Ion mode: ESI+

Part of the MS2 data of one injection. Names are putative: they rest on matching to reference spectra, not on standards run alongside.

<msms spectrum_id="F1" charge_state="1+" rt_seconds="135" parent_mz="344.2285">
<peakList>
  <ion mz="70.0655" ab="17"/>
  <ion mz="72.0811" ab="8"/>
  <ion mz="84.0447" ab="3"/>
  <ion mz="84.0809" ab="6"/>
  <ion mz="86.0966" ab="16"/>
  <ion mz="87.0440" ab="2"/>
  <ion mz="89.0598" ab="100" ann="C4H9O2+ (piece *CCOCCO)"/>
  <ion mz="107.0702" ab="3"/>
  <ion mz="110.0714" ab="2"/>
  <ion mz="116.0708" ab="2"/>
  <ion mz="129.1024" ab="6"/>
  <ion mz="133.0860" ab="66" ann="C6H13O3+ (piece *CCOCCOCCO)"/>
  <ion mz="134.0898" ab="2"/>
  <ion mz="177.1123" ab="15" ann="C8H17O4+ (piece *CCOCCOCCOCCO)"/>
  <ion mz="231.1340" ab="3"/>
  <ion mz="239.1500" ab="2"/>
  <ion mz="283.1734" ab="3"/>
  <ion mz="327.2015" ab="27" ann="C14H31O8+ loss of NH3"/>
  <ion mz="328.2060" ab="2"/>
</peakList>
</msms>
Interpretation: [M+NH4]+ of C14H30O8: heptaethylene glycol, OCCOCCOCCOCCOCCOCCOCCO. Class: Organooxygen compounds. Confidence 0.93.
Candidates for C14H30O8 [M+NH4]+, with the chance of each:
  heptaethylene glycol, OCCOCCOCCOCCOCCOCCOCCO (0.93)
  not listed (0.07)

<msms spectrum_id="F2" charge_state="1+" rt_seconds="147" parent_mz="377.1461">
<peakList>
  <ion mz="57.0340" ab="7" ann="C3H5O+"/>
  <ion mz="61.0289" ab="3" ann="C2H5O2+"/>
  <ion mz="69.0339" ab="13" ann="C4H5O+"/>
  <ion mz="70.0655" ab="7"/>
  <ion mz="71.0131" ab="3" ann="C3H3O2+"/>
  <ion mz="71.0495" ab="4" ann="C4H7O+"/>
  <ion mz="72.0811" ab="3"/>
  <ion mz="73.0288" ab="2" ann="C3H5O2+"/>
  <ion mz="75.0444" ab="4" ann="C3H7O2+"/>
  <ion mz="81.0337" ab="4" ann="C5H5O+"/>
  <ion mz="86.0966" ab="5"/>
  <ion mz="99.0441" ab="9" ann="C5H7O2+"/>
  <ion mz="117.0547" ab="2" ann="C5H9O3+"/>
  <ion mz="120.0810" ab="2"/>
  <ion mz="129.1023" ab="2"/>
  <ion mz="172.0871" ab="9" ann="C10H10N3+"/>
  <ion mz="200.0820" ab="3" ann="C11H10N3O+ loss of C6H11NO5"/>
  <ion mz="216.0771" ab="6" ann="C11H10N3O2+ loss of C6H11NO4"/>
  <ion mz="243.0878" ab="97" ann="C12H11N4O2+ (piece *n1c2nc(=O)nc(O)c-2nc2cc(C)c(C)cc21)"/>
  <ion mz="244.0915" ab="7"/>
  <ion mz="359.1360" ab="5" ann="C17H19N4O5+ loss of H2O"/>
  <ion mz="377.1461" ab="100" ann="C17H21N4O6+ precursor"/>
</peakList>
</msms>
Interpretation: Putatively Riboflavin (C17H20N4O6, [M+H]+): Cc1cc2nc3c(O)nc(=O)nc-3n(CC(O)C(O)C(O)CO)c2cc1C. Belongs to Organoheterocyclic compounds > Pteridines and derivatives.

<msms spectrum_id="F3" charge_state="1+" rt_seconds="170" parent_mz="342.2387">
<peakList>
  <ion mz="70.0655" ab="92" ann="C4H8N+"/>
  <ion mz="71.0688" ab="2"/>
  <ion mz="72.0812" ab="6" ann="C4H10N+"/>
  <ion mz="84.0810" ab="2" ann="C5H10N+"/>
  <ion mz="86.0966" ab="44" ann="C5H12N+"/>
  <ion mz="98.0602" ab="2" ann="C5H8NO+"/>
  <ion mz="110.0717" ab="3"/>
  <ion mz="116.0708" ab="9" ann="C5H10NO2+"/>
  <ion mz="120.0808" ab="3"/>
  <ion mz="129.1025" ab="3" ann="C6H13N2O+"/>
  <ion mz="132.1020" ab="2" ann="C6H14NO2+"/>
  <ion mz="183.1495" ab="18" ann="C10H19N2O+ loss of C7H13NO3"/>
  <ion mz="211.1442" ab="13" ann="C11H19N2O2+ loss of C6H13NO2"/>
  <ion mz="229.1550" ab="100" ann="C11H21N2O3+ loss of C6H11NO"/>
  <ion mz="230.1585" ab="5"/>
  <ion mz="342.2398" ab="13" ann="C17H32N3O4+ precursor"/>
</peakList>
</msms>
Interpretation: [M+H]+ of diprotin A (C17H31N3O4); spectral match. CCC(C)C(N)C(=O)N1CCCC1C(=O)NC(C(=O)O)C(C)CC A positional isomer or stereoisomer could give the same spectrum. Belongs to Organic acids and derivatives / Carboxylic acids and derivatives.

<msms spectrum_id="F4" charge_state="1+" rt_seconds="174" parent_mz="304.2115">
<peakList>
  <ion mz="60.0813" ab="10" ann="C3H10N+"/>
  <ion mz="85.0286" ab="100" ann="C4H5O2+"/>
  <ion mz="86.0319" ab="2"/>
  <ion mz="97.1011" ab="5" ann="C7H13+"/>
  <ion mz="103.0390" ab="5" ann="C4H7O3+"/>
  <ion mz="125.0963" ab="8" ann="C8H13O+ loss of C7H17NO4"/>
  <ion mz="143.1070" ab="2"/>
  <ion mz="144.1022" ab="3"/>
  <ion mz="145.0497" ab="11" ann="C6H9O4+ loss of C9H21NO"/>
  <ion mz="227.1282" ab="5" ann="C12H19O4+ loss of C3H11NO"/>
  <ion mz="245.1385" ab="5" ann="C12H21O5+ loss of C3H9N"/>
  <ion mz="304.2115" ab="61" ann="C15H30NO5+ precursor"/>
</peakList>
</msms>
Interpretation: acylcarnitine; CAR 8:0;O; C15H29NO5; [M+H]+.

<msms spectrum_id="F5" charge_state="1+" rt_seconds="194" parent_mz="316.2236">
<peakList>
  <ion mz="60.0813" ab="8" ann="C3H10N+"/>
  <ion mz="75.0557" ab="16" ann="C2H7N2O+"/>
  <ion mz="84.0806" ab="2"/>
  <ion mz="85.0286" ab="27" ann="C4H5O2+"/>
  <ion mz="86.0966" ab="97" ann="C5H12N+"/>
  <ion mz="91.9285" ab="2"/>
  <ion mz="95.0856" ab="8" ann="C7H11+"/>
  <ion mz="109.1011" ab="8" ann="C8H13+"/>
  <ion mz="119.0855" ab="4"/>
  <ion mz="120.0806" ab="3"/>
  <ion mz="137.0966" ab="4"/>
  <ion mz="143.1181" ab="100" ann="C7H15N2O+ loss of C8H15NO3"/>
  <ion mz="144.1212" ab="2"/>
  <ion mz="146.1177" ab="88" ann="C7H16NO2+ loss of C8H14N2O2"/>
  <ion mz="149.0597" ab="8" ann="C9H9O2+ loss of C6H21N3O2"/>
  <ion mz="155.1069" ab="36" ann="C9H15O2+ loss of C6H15N3O2"/>
  <ion mz="171.1125" ab="15" ann="C8H15N2O2+ loss of C7H15NO2"/>
  <ion mz="257.1389" ab="3"/>
  <ion mz="276.1278" ab="8"/>
  <ion mz="282.7867" ab="2"/>
  <ion mz="285.1328" ab="33"/>
  <ion mz="294.1354" ab="7"/>
</peakList>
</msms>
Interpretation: Likely formula C15H29N3O4 ([M+H]+, ion C15H30N3O4+). Confidence 0.98.
